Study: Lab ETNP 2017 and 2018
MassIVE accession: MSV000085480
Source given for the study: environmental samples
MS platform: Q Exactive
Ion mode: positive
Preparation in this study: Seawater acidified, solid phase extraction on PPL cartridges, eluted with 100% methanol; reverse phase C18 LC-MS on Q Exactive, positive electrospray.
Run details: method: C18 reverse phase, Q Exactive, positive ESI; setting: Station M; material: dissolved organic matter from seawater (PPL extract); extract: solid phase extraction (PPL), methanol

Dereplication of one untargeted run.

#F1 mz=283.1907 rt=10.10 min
{95.086, 70} <C7H11+>,{107.086, 70} <C8H11+>,{109.101, 100} <C8H13+>,{121.101, 54} <C9H13+>,{123.117, 61} <C9H15+>,{135.081, 89} <C9H11O+>,{135.117, 44} <C10H15+>,{149.096, 39} <C10H13O+>,{153.091, 53} <C9H13O2+>,{163.148, 81} <C12H19+>,{165.164, 39} <C12H21+>,{191.143, 37} <C13H19O+>,{195.102, 53} <C11H15O3+>,{205.159, 60} <C14H21O+>,{209.154, 40} <C13H21O2+>,{233.154, 52} <C15H21O2+>,{251.165, 54} <C15H23O3+>,{283.192, 88} <C16H27O4+ precursor>
The ion is C16H27O4+. Estimated probability 1.00.

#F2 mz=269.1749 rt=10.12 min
{97.029, 2},{125.023, 31} <C6H5O3+>,{125.096, 5} <C8H13O+>,{153.091, 17} <C9H13O2+>,{157.050, 22} <C7H9O4+>,{167.143, 4},{181.086, 74} <C10H13O3+>,{209.117, 3},{209.154, 2},{213.112, 100} <C11H17O4+>,{237.092, 6},{237.149, 4},{269.176, 15} <C15H25O4+ precursor>
Likely formula C15H24O4 ([M+H]+, ion C15H25O4+). Estimated probability 0.93.

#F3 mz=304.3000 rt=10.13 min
{91.054, 42} <C7H7+>,{212.238, 24} <C14H30N+>,{227.145, 1},{244.137, 3},{255.102, 2},{272.131, 3},{304.300, 100} <C21H38N+ precursor>
The ion is C21H38N+. Estimated probability 1.00.

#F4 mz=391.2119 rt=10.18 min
{149.024, 100} <C8H5O3+>,{167.034, 10} <C8H7O4+>,{211.148, 9} <C16H19+>,{239.144, 11} <C17H19O+>,{253.159, 13} <C18H21O+>,{257.154, 12} <C17H21O2+>,{267.138, 8},{271.170, 15} <C18H23O2+>,{281.154, 14} <C19H21O2+>,{285.148, 8} <C18H21O3+>,{285.180, 9},{299.165, 17} <C19H23O3+>,{313.180, 16} <C20H25O3+>,{327.161, 10} <C20H23O4+>,{331.191, 14} <C20H27O4+>,{341.175, 9} <C21H25O4+>,{359.186, 20} <C21H27O5+>,{391.214, 35} <C22H31O6+ precursor>
The ion is C22H31O6+. Estimated probability 1.00.

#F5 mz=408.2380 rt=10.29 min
{197.132, 24} <C15H17+>,{225.128, 24},{239.143, 38},{253.159, 23},{257.154, 35} <C17H21O2+>,{267.138, 30},{271.170, 41} <C18H23O2+>,{281.154, 31} <C19H21O2+>,{285.149, 29},{299.165, 84} <C19H23O3+>,{313.181, 33} <C20H25O3+>,{317.177, 30} <C19H25O4+>,{327.160, 56} <C20H23O4+>,{331.191, 69} <C20H27O4+>,{341.175, 21} <C21H25O4+>,{359.186, 100} <C21H27O5+>,{367.188, 29},{391.212, 26} <C22H31O6+>
Likely formula C22H30O6 ([M+NH4]+, ion C22H34NO6+). Estimated probability 0.97.

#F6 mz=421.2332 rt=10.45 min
{107.086, 1},{119.086, 1},{141.089, 2} <C6H14NaO2+>,{146.982, 33} <C2H5NaO4P+>,{203.045, 7} <C6H13NaO4P+>,{213.127, 1},{221.056, 12} <C6H15NaO5P+>,{251.145, 1},{255.139, 1},{269.156, 2},{283.171, 1},{311.164, 1},{311.201, 1},{321.144, 30} <C12H27NaO6P+>,{347.186, 1},{372.190, 1},{389.194, 1},{421.234, 100} <C18H39NaO7P+ precursor>
Likely formula C18H39O7P ([M+Na]+, ion C18H39NaO7P+). Estimated probability 0.97.
Candidates for C18H39O7P [M+Na]+, with the chance of each: Tri(butoxyethyl)phosphate, CCCCOCCOP(=O)(OCCOCCCC)OCCOCCCC 17% | other 83%

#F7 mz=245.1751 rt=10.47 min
{79.054, 5} <C6H7+>,{81.070, 23} <C6H9+>,{83.086, 24} <C6H11+>,{93.070, 24} <C7H9+>,{95.086, 12} <C7H11+>,{97.065, 14} <C6H9O+>,{107.086, 17} <C8H11+>,{109.101, 8} <C8H13+>,{111.081, 13} <C7H11O+>,{121.101, 14} <C9H13+>,{135.117, 11} <C10H15+>,{149.133, 100} <C11H17+>,{159.117, 23} <C12H15+>,{167.143, 53} <C11H19O+>,{177.128, 17} <C12H17O+>,{195.138, 8} <C12H19O2+>,{199.169, 7} <C12H23O2+>,{245.175, 56} <C13H25O4+ precursor>
The ion is C13H25O4+. Estimated probability 1.00.

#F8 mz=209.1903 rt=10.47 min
{83.049, 11} <C5H7O+>,{83.086, 5} <C6H11+>,{93.070, 3} <C7H9+>,{95.086, 12} <C7H11+>,{97.065, 7} <C6H9O+>,{107.086, 6} <C8H11+>,{109.101, 8} <C8H13+>,{111.081, 18} <C7H11O+>,{111.117, 4} <C8H15+>,{121.101, 4} <C9H13+>,{123.080, 6} <C8H11O+>,{125.096, 16} <C8H13O+>,{135.117, 10} <C10H15+>,{139.112, 5} <C9H15O+>,{149.133, 4} <C11H17+>,{153.128, 21} <C10H17O+>,{167.143, 28} <C11H19O+>,{209.190, 100} <C14H25O+ precursor>
The ion is C14H25O+. Estimated probability 1.00.

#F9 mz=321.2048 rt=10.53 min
{95.086, 8} <C7H11+>,{109.102, 9} <C8H13+>,{119.086, 8} <C9H11+>,{121.102, 7} <C9H13+>,{173.133, 8} <C13H17+>,{175.149, 9} <C13H19+>,{187.113, 8} <C13H15O+>,{187.149, 7} <C14H19+>,{201.164, 9} <C15H21+>,{215.144, 8} <C15H19O+>,{229.159, 11} <C16H21O+>,{243.176, 10},{257.155, 8},{261.187, 15},{271.170, 8} <C18H23O2+>,{289.180, 20} <C18H25O3+>,{303.197, 8} <C19H27O3+>,{321.206, 100} <C19H29O4+ precursor>
The ion is C19H29O4+. Estimated probability 0.94.

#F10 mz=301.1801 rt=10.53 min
{81.070, 10} <C6H9+>,{95.086, 11} <C7H11+>,{109.101, 47} <C8H13+>,{133.101, 36} <C10H13+>,{171.117, 10} <C13H15+>,{185.133, 8} <C14H17+>,{189.091, 14} <C12H13O2+>,{199.111, 8} <C14H15O+>,{199.149, 8} <C15H19+>,{213.092, 8} <C14H13O2+>,{213.128, 8} <C15H17O+>,{213.164, 9} <C16H21+>,{223.149, 19} <C17H19+>,{227.144, 22} <C16H19O+>,{241.159, 48} <C17H21O+>,{269.154, 41} <C18H21O2+>,{287.164, 100} <C18H23O3+>,{301.180, 60} <C19H25O3+ precursor>
The ion is C19H25O3+. Estimated probability 1.00.

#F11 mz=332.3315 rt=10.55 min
{91.054, 45} <C7H7+>,{240.269, 27} <C16H34N+>,{255.174, 1},{332.332, 100} <C23H42N+ precursor>
Benzyl-dimethyl-tetradecylammonium, CCCCCCCCCCCCCC[N+](C)(C)Cc1ccccc1 or a close isomer (C23H42N, [M]+). Estimated probability 0.99.
Candidates for C23H42N [M]+, with the chance of each: Benzyl-dimethyl-tetradecylammonium, CCCCCCCCCCCCCC[N+](C)(C)Cc1ccccc1 99% | other 1%

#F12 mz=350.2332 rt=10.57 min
{99.044, 9} <C5H7O2+>,{159.117, 12} <C12H15+>,{171.117, 8} <C13H15+>,{185.133, 7} <C14H17+>,{197.133, 11},{199.149, 20} <C15H19+>,{213.164, 25} <C16H21+>,{223.149, 11} <C17H19+>,{227.144, 18},{241.159, 61} <C17H21O+>,{245.154, 18} <C16H21O2+>,{257.155, 9} <C17H21O2+>,{259.170, 30} <C17H23O2+>,{269.154, 34} <C18H21O2+>,{273.185, 100} <C18H25O2+>,{301.180, 49} <C19H25O3+>,{333.207, 9} <C20H29O4+>,{350.237, 13} <C20H32NO4+ precursor>
Likely formula C20H28O4 ([M+NH4]+, ion C20H32NO4+). Estimated probability 0.97.

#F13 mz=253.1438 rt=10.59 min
{81.070, 3},{83.086, 5} <C6H11+>,{95.086, 6} <C7H11+>,{109.101, 3},{115.039, 5} <C5H7O3+>,{123.081, 3},{133.101, 3},{137.060, 15} <C8H9O2+>,{147.117, 3},{151.112, 3},{165.056, 7} <C9H9O3+>,{165.127, 3},{184.889, 3},{193.123, 100} <C12H17O2+>,{197.117, 4},{221.118, 87} <C13H17O3+>,{221.154, 4},{253.144, 10} <C14H21O4+ precursor>
The ion is C14H21O4+. May be an in-source fragment. Estimated probability 1.00.

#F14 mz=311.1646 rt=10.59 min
{95.086, 3},{107.086, 3},{109.102, 3},{121.101, 2},{133.065, 2},{135.117, 2},{222.104, 44} <C16H14O+•>,{223.112, 4} <C16H15O+>,{223.149, 3},{233.133, 2},{233.190, 2},{237.128, 2},{251.143, 100} <C18H19O+>,{279.075, 5},{279.138, 69} <C19H19O2+>,{279.196, 3},{297.207, 5},{311.165, 6} <C20H23O3+ precursor>
The ion is C20H23O3+. Estimated probability 0.99.

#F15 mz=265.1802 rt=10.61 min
{81.070, 4},{95.086, 4} <C7H11+>,{109.065, 4},{119.086, 3},{121.028, 3},{121.101, 3},{133.102, 3},{135.117, 3},{145.101, 3},{153.055, 33} <C8H9O3+>,{173.134, 3},{177.091, 7} <C11H13O2+>,{187.149, 4} <C14H19+>,{205.159, 3},{209.118, 100} <C12H17O3+>,{233.154, 5} <C15H21O2+>,{247.170, 3},{265.181, 81} <C16H25O3+ precursor>
The ion is C16H25O3+. May be an in-source fragment. Estimated probability 1.00.

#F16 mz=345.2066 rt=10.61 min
{95.086, 20} <C7H11+>,{171.117, 22} <C13H15+>,{197.133, 31} <C15H17+>,{211.149, 37} <C16H19+>,{225.128, 20} <C16H17O+>,{225.164, 39} <C17H21+>,{239.143, 29} <C17H19O+>,{253.159, 49} <C18H21O+>,{267.175, 28} <C19H23O+>,{271.170, 37} <C18H23O2+>,{278.220, 24},{281.154, 23} <C19H21O2+>,{285.185, 91} <C19H25O2+>,{295.170, 26} <C20H23O2+>,{296.230, 44},{313.180, 82} <C20H25O3+>,{327.198, 23},{345.205, 100} <C21H29O4+ precursor>
The ion is C21H29O4+. Estimated probability 1.00.

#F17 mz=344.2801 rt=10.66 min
{81.070, 3},{85.101, 4} <C6H13+>,{95.049, 3},{95.086, 3},{107.086, 2},{109.101, 3},{113.096, 5} <C7H13O+>,{133.101, 3},{151.112, 4},{165.128, 9} <C11H17O+>,{277.217, 41} <C18H29O2+>,{295.227, 100} <C18H31O3+>,{309.243, 11} <C19H33O3+>
The ion is C19H38NO4+. Estimated probability 1.00.

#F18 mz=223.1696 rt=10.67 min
{81.070, 4} <C6H9+>,{93.070, 3} <C7H9+>,{95.086, 4} <C7H11+>,{99.081, 21} <C6H11O+>,{107.086, 7} <C8H11+>,{109.101, 4} <C8H13+>,{121.101, 6} <C9H13+>,{123.080, 3} <C8H11O+>,{123.117, 3} <C9H15+>,{125.096, 31} <C8H13O+>,{139.112, 13} <C9H15O+>,{149.024, 4},{149.096, 27} <C10H13O+>,{149.132, 3} <C11H17+>,{163.148, 2} <C12H19+>,{167.107, 30} <C10H15O2+>,{195.174, 9} <C13H23O+>,{223.170, 100} <C14H23O2+ precursor>
The ion is C14H23O2+. Estimated probability 1.00.

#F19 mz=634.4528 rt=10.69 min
{85.101, 23} <C6H13+ (*CCCCCC)>,{87.044, 18} <C4H7O2+>,{89.060, 100} <C4H9O2+ (*CCOCCO)>,{121.065, 25} <C8H9O+>,{131.071, 7} <C6H11O3+>,{133.086, 72} <C6H13O3+ (*CCOCCOCCO)>,{135.081, 6} <C9H11O+>,{147.080, 9} <C10H11O+>,{149.096, 7} <C10H13O+>,{163.112, 4} <C11H15O+>,{165.091, 13} <C10H13O2+>,{177.113, 18} <C8H17O4+ (*CCOCCOCCOCCO)>,{191.107, 4} <C12H15O2+>,{209.117, 6} <C12H17O3+>,{247.206, 26} <C17H27O+ (*CCOc1ccc(CCCCCCCCC)cc1)>,{291.232, 39} <C19H31O2+ (*CCOCCOc1ccc(CCCCCCCCC)cc1)>,{335.260, 9},{617.426, 10} <C33H61O10+>
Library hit: Nonoxynol-9; C33H60O10; [M+NH4]+; O(CCOCCOCCOCCOCCOCCOCCOCCOCCO)c1ccc(CCCCCCCCC)cc1. A positional isomer or stereoisomer could give the same spectrum.

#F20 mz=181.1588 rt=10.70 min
{79.054, 9} <C6H7+>,{81.070, 39} <C6H9+>,{83.086, 36} <C6H11+>,{93.070, 23} <C7H9+>,{95.086, 31} <C7H11+>,{97.065, 17} <C6H9O+>,{97.101, 27} <C7H13+>,{107.086, 39} <C8H11+>,{109.101, 11} <C8H13+>,{111.081, 16} <C7H11O+>,{116.972, 18},{121.101, 36} <C9H13+>,{123.081, 10} <C8H11O+>,{125.096, 11} <C8H13O+>,{135.117, 9} <C10H15+>,{139.988, 9},{163.148, 90} <C12H19+>,{181.159, 100} <C12H21O+ precursor>
The ion is C12H21O+. Estimated probability 1.00.

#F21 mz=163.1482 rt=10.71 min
{79.054, 14} <C6H7+>,{80.948, 5},{81.070, 28} <C6H9+>,{83.086, 6} <C6H11+>,{91.054, 4} <C7H7+>,{93.070, 28} <C7H9+>,{95.086, 26} <C7H11+>,{105.033, 7},{105.070, 3} <C8H9+>,{107.086, 57} <C8H11+>,{109.101, 3} <C8H13+>,{121.101, 41} <C9H13+>,{122.072, 12},{123.080, 3},{135.117, 9} <C10H15+>,{136.087, 5},{140.082, 4},{163.148, 100} <C12H19+ precursor>
The ion is C12H19+. Estimated probability 1.00.

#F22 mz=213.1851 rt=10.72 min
{79.055, 14} <C6H7+>,{81.070, 40} <C6H9+>,{83.086, 55} <C6H11+>,{88.076, 11},{93.070, 26} <C7H9+>,{95.086, 25} <C7H11+>,{97.065, 21} <C6H9O+>,{97.101, 39} <C7H13+>,{107.086, 58} <C8H11+>,{109.102, 12} <C8H13+>,{111.081, 24} <C7H11O+>,{111.117, 12} <C8H15+>,{121.101, 46},{125.096, 20} <C8H13O+>,{135.117, 18} <C10H15+>,{163.148, 100} <C12H19+>,{172.170, 12},{181.159, 37} <C12H21O+>
The ion is C13H25O2+. Estimated probability 1.00.
Candidates for C13H26O3 [M+H-H2O]+, with the chance of each: methyl 5-hydroxydodecanoate, CCCCCCCC(O)CCCC(=O)OC 7% | methyl 10-hydroxydodecanoate, CCC(O)CCCCCCCCC(=O)OC 5% | methyl 4-hydroxydodecanoate, CCCCCCCCC(O)CCC(=O)OC 3% | other 85%

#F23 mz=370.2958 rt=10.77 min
{85.101, 26} <C6H13+>,{89.060, 35},{91.054, 3},{93.070, 10} <C7H9+>,{95.049, 4} <C6H7O+>,{107.086, 2},{121.065, 76} <C8H9O+>,{121.101, 3},{127.149, 3},{133.086, 18},{139.076, 10} <C8H11O2+>,{147.081, 5} <C10H11O+>,{165.091, 63} <C10H13O2+>,{183.102, 2},{209.117, 4},{227.128, 100} <C12H19O4+>,{329.210, 7},{352.217, 7}
Likely formula C21H36O4 ([M+NH4]+, ion C21H40NO4+). Estimated probability 0.98.
Candidates for C21H36O4 [M+NH4]+, with the chance of each: CCCCCCC(C)(C)c1ccc(OCCOCCOCCO)cc1 29% | other 71%

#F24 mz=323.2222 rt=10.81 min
{93.070, 12} <C7H9+>,{95.086, 9} <C7H11+>,{97.101, 9} <C7H13+>,{99.081, 9} <C6H11O+>,{107.086, 23} <C8H11+>,{109.101, 20} <C8H13+>,{125.096, 19} <C8H13O+>,{135.081, 18} <C9H11O+>,{151.112, 12} <C10H15O+>,{153.091, 12} <C9H13O2+>,{165.091, 64} <C10H13O2+>,{171.102, 26} <C9H15O3+>,{179.107, 15} <C11H15O2+>,{193.123, 59} <C12H17O2+>,{203.128, 9} <C10H19O4+>,{245.191, 21} <C17H25O+>,{263.201, 17} <C17H27O2+>,{291.196, 100} <C18H27O3+>
The ion is C19H31O4+. Estimated probability 1.00.

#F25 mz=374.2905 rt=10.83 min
{81.070, 11} <C6H9+>,{95.086, 20} <C7H11+>,{109.101, 13} <C8H13+>,{121.102, 10} <C9H13+>,{123.116, 10} <C9H15+>,{135.117, 8} <C10H15+>,{223.206, 10} <C15H27O+>,{229.195, 11} <C17H25+>,{237.165, 10},{247.206, 16} <C17H27O+>,{265.160, 10},{265.217, 97} <C17H29O2+>,{275.202, 16} <C18H27O2+>,{293.212, 100} <C18H29O3+>,{297.185, 25},{311.222, 73} <C18H31O4+>,{325.183, 13},{325.239, 34}
Likely formula C20H36O5 ([M+NH4]+, ion C20H40NO5+). Estimated probability 0.94.

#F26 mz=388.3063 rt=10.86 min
{81.070, 46} <C6H9+>,{95.086, 43} <C7H11+>,{109.101, 34} <C8H13+>,{121.101, 20} <C9H13+>,{123.117, 20} <C9H15+>,{243.211, 25} <C18H27+>,{261.221, 41} <C18H29O+>,{279.175, 26},{279.232, 48} <C18H31O2+>,{289.217, 51} <C19H29O2+>,{293.248, 100} <C19H33O2+>,{307.171, 23},{307.227, 60} <C19H31O3+>,{311.201, 55},{325.239, 24},{339.194, 33},{339.254, 36} <C20H35O4+>,{356.225, 31}
Likely formula C21H38O5 ([M+NH4]+, ion C21H42NO5+). Estimated probability 0.94.

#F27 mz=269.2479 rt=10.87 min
{81.070, 61} <C6H9+>,{83.086, 79} <C6H11+>,{93.070, 44} <C7H9+>,{95.086, 61} <C7H11+>,{97.065, 26} <C6H9O+>,{97.101, 61} <C7H13+>,{107.086, 53} <C8H11+>,{109.101, 41} <C8H13+>,{111.081, 23} <C7H11O+>,{111.117, 23} <C8H15+>,{121.101, 80} <C9H13+>,{123.117, 36} <C9H15+>,{135.117, 80} <C10H15+>,{149.133, 55},{163.148, 34},{219.211, 100} <C16H27+>,{237.186, 24},{237.222, 71} <C16H29O+>
The ion is C17H33O2+. Estimated probability 1.00.
Candidates for C17H34O3 [M+H-H2O]+, with the chance of each: methyl 7-hydroxyhexadecanoate, CCCCCCCCCC(O)CCCCCC(=O)OC 7% | methyl 10-hydroxyhexadecanoate, CCCCCCC(O)CCCCCCCCC(=O)OC 7% | methyl 8-hydroxyhexadecanoate, CCCCCCCCC(O)CCCCCCC(=O)OC 6% | methyl 6-hydroxyhexadecanoate, CCCCCCCCCCC(O)CCCCC(=O)OC 5% | methyl 9-hydroxyhexadecanoate, CCCCCCCC(O)CCCCCCCC(=O)OC 3% | other 72%

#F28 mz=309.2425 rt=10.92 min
{81.070, 16} <C6H9+>,{95.086, 21} <C7H11+>,{109.101, 15} <C8H13+>,{119.086, 18} <C9H11+>,{121.102, 13} <C9H13+>,{133.101, 12} <C10H13+>,{135.117, 15} <C10H15+>,{137.096, 12} <C9H13O+>,{147.117, 14} <C11H15+>,{161.133, 13} <C12H17+>,{165.092, 12} <C10H13O2+>,{181.122, 19} <C11H17O2+>,{189.164, 15} <C14H21+>,{231.212, 34} <C17H27+>,{241.195, 12} <C18H25+>,{249.222, 23} <C17H29O+>,{259.206, 17} <C18H27O+>,{277.217, 100} <C18H29O2+>
The ion is C19H33O3+. Estimated probability 1.00.

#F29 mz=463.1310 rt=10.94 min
{91.058, 19} <C4H11S+>,{149.045, 6},{167.056, 20},{223.064, 56},{225.043, 52},{227.022, 11},{266.999, 3},{268.980, 2},{281.051, 7},{283.031, 11},{285.010, 13},{297.083, 6},{299.062, 100} <C16H9F2N2O2+>,{303.021, 3},{355.070, 16} <C19H10F3N2O2+>,{359.030, 6} <C17H9F2N2O3S+>,{373.082, 3},{389.233, 5}
The ion is C23H22F3N2O3S+. Estimated probability 0.92.
